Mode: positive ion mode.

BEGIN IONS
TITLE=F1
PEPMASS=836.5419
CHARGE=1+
91.054 12 C7H7+
93.070 10 C7H9+
95.085 13 C7H11+
97.101 7 C7H13+
105.070 10 C8H9+
107.086 4 C8H11+
109.101 11 C8H13+
111.116 4 C8H15+
117.070 8 C9H9+
119.085 10 C9H11+
120.966 7
121.101 5 C9H13+
123.117 6 C9H15+
131.085 13 C10H11+
133.101 6 C10H13+
145.101 7 C11H13+
155.010 4 C3H8O5P+
157.100 4 C12H13+
159.117 4 C12H15+
184.073 30
207.998 51
267.267 5
341.305 22 C21H41O3+
354.301 6 C21H40NO3+
385.274 6 C25H37O3+
398.269 5 C25H36NO3+
629.548 7 C41H73O4+
651.533 100
748.494 10 C42H71NO8P+ (loss of C4H8O2)
749.499 7
END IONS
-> Lipid: PS 40:6 (C46H78NO10P, [M+H]+). RT 25.2 min.

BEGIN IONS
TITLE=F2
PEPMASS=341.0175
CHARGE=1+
324.987 88 C13H10ClN2O2S2+ (loss of CH4)
341.018 100 precursor
END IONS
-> Formula only (level 4): ion C14H14ClN2O2S2+; adduct uncertain. RT 25.3 min.

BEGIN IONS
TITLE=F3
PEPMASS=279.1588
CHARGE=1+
95.085 12 C7H11+
109.101 18 C8H13+
121.101 16 C9H13+
123.080 6 C8H11O+
123.117 10 C9H15+
135.117 11 C10H15+
137.096 9 C9H13O+
137.132 10 C10H17+
149.023 100 C8H5O3+
161.132 6 C12H17+
243.209 11
261.220 21
END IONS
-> Likely formula C16H22O4 ([M+H]+, ion C16H23O4+). Estimated probability 0.99. RT 26.0 min.
Candidates for C16H22O4 [M+H]+, with the chance of each: Dibutyl phthalate, CCCCOC(=O)c1ccccc1C(=O)OCCCC, p=0.30; Diisobutyl phthalate, CC(C)COC(=O)c1ccccc1C(=O)OCC(C)C, p=0.05; not listed, p=0.65

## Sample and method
Organism or sample type: Mus musculus
Instrument: LTQ Orbitrap Velos Pro
Sample metadata: time: 4 days; method: lipidomics LC-MS/MS positive mode, LTQ Orbitrap Velos Pro; material: lung
Study: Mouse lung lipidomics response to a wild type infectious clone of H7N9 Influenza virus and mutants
